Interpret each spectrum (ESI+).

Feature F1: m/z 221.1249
86.059 (rel. 42) [C4H8NO+]
90.054 (rel. 158) [C3H8NO2+]
98.024 (rel. 53) [C4H4NO2+]
122.057 (rel. 1000) [C5H9NNaO+ (C5H9NO lost)]
123.059 (rel. 70)
124.076 (rel. 54) [C7H10NO+ (C3H8NNaO lost)]
142.123 (rel. 37)
146.079 (rel. 141)
184.094 (rel. 83)
202.108 (rel. 92)
202.143 (rel. 425)
203.148 (rel. 35)
Result: Ion formula C10H18N2NaO2+; adduct and structure open. tR 32 s.

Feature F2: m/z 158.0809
83.975 (rel. 72)
89.059 (rel. 54) [C4H9O2+ (C3H3NO lost)]
96.082 (rel. 111) [C6H10N+ (CH2O3 lost)]
98.061 (rel. 47) [C5H8NO+ (C2H4O2 lost)]
98.974 (rel. 257)
100.075 (rel. 358) [C5H10NO+ (C2H2O2 lost)]
108.015 (rel. 69)
112.036 (rel. 79)
112.076 (rel. 1000) [C6H10NO+ (CH2O2 lost)]
112.113 (rel. 44)
113.070 (rel. 121)
113.964 (rel. 59)
116.069 (rel. 49)
116.986 (rel. 203)
128.001 (rel. 62)
128.052 (rel. 81)
130.065 (rel. 114)
131.010 (rel. 104)
131.060 (rel. 47)
133.981 (rel. 49)
134.993 (rel. 57)
140.002 (rel. 72)
140.053 (rel. 99)
140.072 (rel. 180)
142.122 (rel. 49)
143.126 (rel. 59)
149.068 (rel. 126)
153.006 (rel. 114)
155.000 (rel. 62)
156.079 (rel. 52)
158.080 (rel. 899) [C7H12NO3+ precursor]
Result: Ion formula C7H12NO3+; adduct and structure open. tR 34 s.

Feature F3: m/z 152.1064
91.054 (rel. 859) [C7H7+ (C2H7NO lost)]
92.057 (rel. 42)
117.069 (rel. 606) [C9H9+ (H2O + NH3 lost)]
118.073 (rel. 57)
134.097 (rel. 63) [C9H12N+ (H2O lost)]
140.028 (rel. 28)
152.106 (rel. 1000) [C9H14NO+ precursor]
Result: Ion formula C9H14NO+; adduct and structure open. Likely class: Benzene and substituted derivatives. tR 37 s.

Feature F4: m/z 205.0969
118.065 (rel. 111) [C8H8N+ (C3H5NO2 lost)]
132.080 (rel. 49) [C9H10N+ (C2H3NO2 lost)]
143.072 (rel. 51)
144.080 (rel. 80) [C10H10N+ (CH3NO2 lost)]
146.060 (rel. 268) [C9H8NO+ (C2H5NO lost)]
159.091 (rel. 59) [C10H11N2+ (CH2O2 lost)]
170.059 (rel. 38) [C11H8NO+ (H2O + NH3 lost)]
188.070 (rel. 1000) [C11H10NO2+ (NH3 lost)]
189.073 (rel. 104)
205.097 (rel. 60) [C11H13N2O2+ precursor]
Result: Putatively Tryptophan (C11H12N2O2, [M+H]+): NC(Cc1c[nH]c2ccccc12)C(=O)O Could also be O=C(O)CNCc1c[nH]c2ccccc12. Compound class: Organoheterocyclic compounds / Indoles and derivatives. tR 47 s.

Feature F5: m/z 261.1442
84.045 (rel. 541) [C4H6NO+]
84.081 (rel. 37)
85.029 (rel. 51)
86.097 (rel. 1000) [C5H12N+]
87.097 (rel. 120)
95.073 (rel. 49)
101.081 (rel. 31)
107.047 (rel. 51)
117.886 (rel. 36)
121.072 (rel. 31)
130.048 (rel. 337)
131.051 (rel. 42)
132.102 (rel. 929) [C6H14NO2+]
133.102 (rel. 33)
134.059 (rel. 46)
134.094 (rel. 55)
134.994 (rel. 39)
142.044 (rel. 45)
170.125 (rel. 53)
172.851 (rel. 46)
186.058 (rel. 36)
189.065 (rel. 31)
198.111 (rel. 290) [C10H16NO3+ (CH5NO2 lost)]
199.114 (rel. 58)
201.075 (rel. 36)
213.163 (rel. 40)
223.085 (rel. 33)
244.119 (rel. 376)
245.012 (rel. 34)
245.119 (rel. 31)
259.082 (rel. 34)
261.148 (rel. 282)
Result: Tentative: gamma-Glutamylleucine (C11H20N2O5, [M+H]+), CC(C)CC(NC(=O)CCC(N)C(=O)O)C(=O)O, or a close isomer. (Organic acids and derivatives > Carboxylic acids and derivatives). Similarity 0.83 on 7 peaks. tR 48 s.

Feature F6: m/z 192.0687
85.030 (rel. 87)
98.058 (rel. 208)
99.062 (rel. 49)
102.060 (rel. 132)
104.054 (rel. 618)
122.062 (rel. 73)
133.033 (rel. 219)
139.130 (rel. 87)
143.076 (rel. 108)
144.066 (rel. 1000)
144.943 (rel. 76)
145.068 (rel. 49)
146.061 (rel. 639)
147.064 (rel. 38)
150.058 (rel. 920) [C5H12NO2S+ (C2H2O lost)]
151.062 (rel. 56)
168.977 (rel. 73)
188.135 (rel. 94)
Result: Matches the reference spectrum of N-acetyl-dl-methionine. Formula C7H13NO3S, ion [M+H]+, structure CSCCC(NC(C)=O)C(=O)O. The isomer CCCC(=O)NC(CS)C(=O)O fits about as well. Class: Carboxylic acids and derivatives. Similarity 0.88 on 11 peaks. tR 57 s.

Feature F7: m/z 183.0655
81.067 (rel. 69)
86.099 (rel. 75)
100.944 (rel. 52)
109.066 (rel. 86)
112.925 (rel. 89)
123.043 (rel. 333) [C7H7O2+ (C2H4O2 lost)]
123.082 (rel. 135)
129.106 (rel. 63)
130.967 (rel. 75)
137.060 (rel. 454) [C8H9O2+ (CH2O2 lost)]
138.059 (rel. 57)
141.921 (rel. 69)
141.951 (rel. 60)
148.976 (rel. 109)
157.110 (rel. 89)
159.967 (rel. 296)
161.090 (rel. 69)
162.008 (rel. 80)
162.117 (rel. 106)
165.054 (rel. 1000) [C9H9O3+ (H2O lost)]
165.141 (rel. 170)
166.058 (rel. 101)
166.154 (rel. 89)
167.140 (rel. 60)
170.154 (rel. 95)
172.153 (rel. 78)
174.105 (rel. 69)
181.080 (rel. 86)
183.066 (rel. 204) [C9H11O4+ precursor]
Result: Ion C9H11O4+, likely [M+H]+ of C9H10O4; structure open. tR 65 s.

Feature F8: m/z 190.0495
89.075 (rel. 74)
96.089 (rel. 59)
116.051 (rel. 68)
116.987 (rel. 68)
121.030 (rel. 52)
121.065 (rel. 61)
127.070 (rel. 33)
129.043 (rel. 52)
129.991 (rel. 39)
130.063 (rel. 46)
131.069 (rel. 48)
143.117 (rel. 52)
144.046 (rel. 113)
144.982 (rel. 35)
151.036 (rel. 52)
159.070 (rel. 48)
160.057 (rel. 59)
161.072 (rel. 41)
162.055 (rel. 1000) [C9H8NO2+ (CO lost)]
163.027 (rel. 44)
163.050 (rel. 61)
172.003 (rel. 59)
181.038 (rel. 52)
190.052 (rel. 440)
Result: Ion C10H8NO3+, likely [M+H]+ of C10H7NO3; structure open. tR 66 s.
Candidates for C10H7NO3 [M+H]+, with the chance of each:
- 0.33 Kynurenic acid, O=C(O)c1cc(=O)c2ccccc2[nH]1
- 0.06 8-hydroxy-2-quinolinecarboxylic acid, O=C(O)c1ccc2cccc(O)c2n1
- 0.04 (4-oxo-1H-quinolin-2-yl) formate, O=COc1cc(=O)c2ccccc2[nH]1
- 0.57 something else

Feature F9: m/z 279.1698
83.059 (rel. 12) [C4H7N2+]
84.045 (rel. 14)
84.081 (rel. 175) [C5H10N+]
86.097 (rel. 12) [C5H12N+]
87.076 (rel. 14)
91.062 (rel. 16)
96.014 (rel. 16)
101.103 (rel. 22)
105.069 (rel. 104) [C8H9+]
106.073 (rel. 12)
122.039 (rel. 19)
129.101 (rel. 157) [C6H13N2O+]
130.087 (rel. 79) [C6H12NO2+]
147.114 (rel. 95) [C6H15N2O2+]
148.119 (rel. 27)
164.081 (rel. 14)
183.091 (rel. 16) [C12H11N2+ (C3H12O3 lost)]
185.100 (rel. 13)
187.099 (rel. 13)
195.080 (rel. 17)
207.059 (rel. 27)
216.140 (rel. 25)
217.139 (rel. 29)
220.122 (rel. 14)
237.017 (rel. 18)
243.146 (rel. 47)
249.153 (rel. 13)
251.000 (rel. 16)
253.063 (rel. 14)
261.060 (rel. 15)
261.158 (rel. 37) [C15H21N2O2+ (H2O lost)]
262.137 (rel. 30)
263.147 (rel. 13)
269.041 (rel. 15)
277.107 (rel. 12)
279.170 (rel. 1000) [C15H23N2O3+ precursor]
Result: Ion formula C15H23N2O3+; adduct and structure open. Likely class: Carboxylic acids and derivatives. tR 109 s.

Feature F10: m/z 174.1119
87.082 (rel. 168)
104.033 (rel. 71)
104.069 (rel. 532) [C4H10NO2+ (C4H6O lost)]
106.063 (rel. 45)
113.043 (rel. 108)
114.024 (rel. 60)
118.086 (rel. 1000) [C5H12NO2+ (C3H4O lost)]
122.040 (rel. 114)
125.039 (rel. 56)
125.996 (rel. 39)
128.108 (rel. 539) [C7H14NO+ (CH2O2 lost)]
128.987 (rel. 88)
130.116 (rel. 75)
137.038 (rel. 52)
148.999 (rel. 47)
150.014 (rel. 71)
152.091 (rel. 56)
152.107 (rel. 75)
155.015 (rel. 45)
156.101 (rel. 295) [C8H14NO2+ (H2O lost)]
156.138 (rel. 121)
157.052 (rel. 50)
162.011 (rel. 43)
163.062 (rel. 73)
165.061 (rel. 52)
170.010 (rel. 45)
170.070 (rel. 269)
172.173 (rel. 60)
174.112 (rel. 284) [C8H16NO3+ precursor]
Result: Ion C8H16NO3+, likely [M+H]+ of C8H15NO3; structure open. Likely class: Carboxylic acids and derivatives. tR 110 s.

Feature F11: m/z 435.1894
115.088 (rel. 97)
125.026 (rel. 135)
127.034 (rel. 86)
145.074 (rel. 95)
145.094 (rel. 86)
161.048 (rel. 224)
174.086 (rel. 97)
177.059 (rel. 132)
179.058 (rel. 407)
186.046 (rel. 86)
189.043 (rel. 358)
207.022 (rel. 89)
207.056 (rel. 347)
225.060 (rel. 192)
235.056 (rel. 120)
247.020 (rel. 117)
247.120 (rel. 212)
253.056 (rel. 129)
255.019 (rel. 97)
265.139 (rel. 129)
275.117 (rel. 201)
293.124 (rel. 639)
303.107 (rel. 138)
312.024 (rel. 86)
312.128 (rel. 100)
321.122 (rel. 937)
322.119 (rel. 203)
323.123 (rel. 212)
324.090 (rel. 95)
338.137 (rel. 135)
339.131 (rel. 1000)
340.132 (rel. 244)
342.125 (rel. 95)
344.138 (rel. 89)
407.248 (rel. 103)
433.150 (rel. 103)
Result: Unassigned. tR 112 s.

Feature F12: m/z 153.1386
80.025 (rel. 72)
80.050 (rel. 155) [C5H6N+ (C4H11N lost)]
86.097 (rel. 94)
94.067 (rel. 58)
113.022 (rel. 76)
113.035 (rel. 94)
128.983 (rel. 90)
129.027 (rel. 173)
135.098 (rel. 79)
136.090 (rel. 97)
136.111 (rel. 827) [C9H14N+ (NH3 lost)]
137.059 (rel. 79)
137.116 (rel. 105)
144.036 (rel. 79)
148.104 (rel. 130)
153.139 (rel. 1000) [C9H17N2+ precursor]
Result: Ion formula C9H17N2+; adduct and structure open. tR 116 s.

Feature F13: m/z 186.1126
98.979 (rel. 96)
122.093 (rel. 70)
125.083 (rel. 154)
126.091 (rel. 478) [C7H12NO+ (C2H4O2 lost)]
130.017 (rel. 110)
140.105 (rel. 151)
150.096 (rel. 88)
151.074 (rel. 121)
152.017 (rel. 147)
153.005 (rel. 85)
156.073 (rel. 85)
162.005 (rel. 92)
164.019 (rel. 132)
168.102 (rel. 1000) [C9H14NO2+ (H2O lost)]
181.018 (rel. 132)
181.946 (rel. 40)
186.111 (rel. 584) [C9H16NO3+ precursor]
Result: Ion C9H16NO3+, likely [M+H]+ of C9H15NO3; structure open. tR 125 s.
Candidates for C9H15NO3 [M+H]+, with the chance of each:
- 0.23 Ecgonine, CN1C2CCC1C(C(=O)O)C(O)C2
- 0.10 Otonecine, CN1CC=C(CO)C(=O)C(O)CC1
- 0.06 8-keto-7-aminoperlagonic acid, CC(=O)C(=N)CCCCCC(=O)O
- 0.05 CC1(O)CN2CCCC2C1C(=O)O
- 0.56 something else

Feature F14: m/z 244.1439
84.040 (rel. 24)
84.079 (rel. 33)
86.098 (rel. 137)
87.100 (rel. 17)
91.053 (rel. 36)
95.060 (rel. 320) [C5H7N2+]
95.084 (rel. 15)
96.062 (rel. 20)
101.025 (rel. 18)
101.067 (rel. 23)
105.072 (rel. 16)
109.052 (rel. 24)
112.088 (rel. 111)
113.089 (rel. 34)
123.043 (rel. 34) [C5H5N3O+•]
127.989 (rel. 23)
146.060 (rel. 16) [C9H8NO+ (C5H10N2 lost)]
148.040 (rel. 22)
149.092 (rel. 17)
166.080 (rel. 23)
171.061 (rel. 16)
171.087 (rel. 22)
183.098 (rel. 16)
196.077 (rel. 15)
197.070 (rel. 16)
197.127 (rel. 75)
198.049 (rel. 15)
198.074 (rel. 25)
214.022 (rel. 18)
214.130 (rel. 25)
215.110 (rel. 20)
216.084 (rel. 15)
226.133 (rel. 117) [C14H16N3+ (H2O lost)]
227.140 (rel. 22)
228.085 (rel. 15)
244.144 (rel. 1000) [C14H18N3O+ precursor]
Result: Ion C14H18N3O+, likely [M+H]+ of C14H17N3O; structure open. tR 127 s.

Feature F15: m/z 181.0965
80.049 (rel. 11) [C5H6N+]
84.084 (rel. 23)
93.068 (rel. 9)
121.075 (rel. 14) [C7H9N2+ (C2H4O2 lost)]
122.067 (rel. 21)
122.084 (rel. 68) [C7H10N2+•]
125.071 (rel. 19) [C6H9N2O+ (C3H4O lost)]
135.092 (rel. 159) [C8H11N2+ (CH2O2 lost)]
136.078 (rel. 28)
136.098 (rel. 151) [C8H12N2+•]
139.089 (rel. 36)
140.954 (rel. 13)
145.068 (rel. 31)
158.974 (rel. 21)
163.085 (rel. 149)
164.069 (rel. 21)
170.111 (rel. 25)
181.096 (rel. 1000) [C9H13N2O2+ precursor]
Result: Ion formula C9H13N2O2+; adduct and structure open. tR 130 s.

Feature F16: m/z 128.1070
81.071 (rel. 69) [C6H9+ (CH5NO lost)]
84.077 (rel. 79)
86.095 (rel. 1000) [C5H12N+ (C2H2O lost)]
87.102 (rel. 181)
112.112 (rel. 79)
126.040 (rel. 115)
128.106 (rel. 612) [C7H14NO+ precursor]
Result: Ion C7H14NO+, likely [M+H]+ of C7H13NO; structure open. tR 133 s.

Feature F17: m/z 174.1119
86.096 (rel. 657) [C5H12N+ (C3H4O3 lost)]
87.100 (rel. 49)
104.068 (rel. 43)
118.073 (rel. 31)
128.046 (rel. 31)
128.107 (rel. 1000) [C7H14NO+ (CH2O2 lost)]
129.111 (rel. 41)
130.061 (rel. 40)
132.102 (rel. 636) [C6H14NO2+ (C2H2O lost)]
133.102 (rel. 73)
141.088 (rel. 31)
144.096 (rel. 32)
146.059 (rel. 267)
156.099 (rel. 73)
174.112 (rel. 119) [C8H16NO3+ precursor]
Result: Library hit: N-acetyl-l-leucine; C8H15NO3; [M+H]+; CC(=O)NC(CC(C)C)C(=O)O. Stereochemistry is not determined. Belongs to Carboxylic acids and derivatives. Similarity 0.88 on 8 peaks. tR 135 s.

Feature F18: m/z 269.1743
79.054 (rel. 136) [C6H7+]
81.068 (rel. 106)
93.069 (rel. 232) [C7H9+]
95.086 (rel. 88) [C7H11+]
97.066 (rel. 136)
105.070 (rel. 128) [C8H9+]
107.086 (rel. 450) [C8H11+]
108.090 (rel. 128)
109.064 (rel. 102) [C7H9O+]
111.080 (rel. 86) [C7H11O+]
115.073 (rel. 147)
117.069 (rel. 88) [C9H9+]
121.104 (rel. 169)
131.085 (rel. 153) [C10H11+]
133.101 (rel. 157) [C10H13+]
144.092 (rel. 84) [C11H12+•]
145.102 (rel. 140)
147.115 (rel. 120)
151.111 (rel. 167) [C10H15O+]
159.080 (rel. 92)
161.134 (rel. 84)
173.133 (rel. 348) [C13H17+ (C2H8O4 lost)]
179.103 (rel. 185)
187.148 (rel. 134) [C14H19+ (CH6O4 lost)]
191.111 (rel. 83)
191.145 (rel. 279)
193.126 (rel. 187)
205.164 (rel. 177)
215.141 (rel. 84) [C15H19O+ (3 H2O lost)]
221.153 (rel. 90) [C14H21O2+ (CH4O2 lost)]
223.169 (rel. 124) [C14H23O2+ (CH2O2 lost)]
225.147 (rel. 81) [C13H21O3+ (C2H4O lost)]
233.153 (rel. 548) [C15H21O2+ (2 H2O lost)]
251.160 (rel. 238)
252.169 (rel. 136)
269.176 (rel. 1000) [C15H25O4+ precursor]
Result: Ion formula C15H25O4+; adduct and structure open. tR 139 s.

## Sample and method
Species: Homo sapiens
MS platform: maXis
Study design: Fecal samples from a twin cohort were analysed by untargeted LC-MS to find non-invasive biomarkers of disease severity in non-alcoholic fatty liver disease. Healthy participants are compared with people with liver cirrhosis.
Extract: methanol-water (1:1)
Method: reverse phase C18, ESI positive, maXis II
Clinical group: healthy
Material: feces
Study: twin study
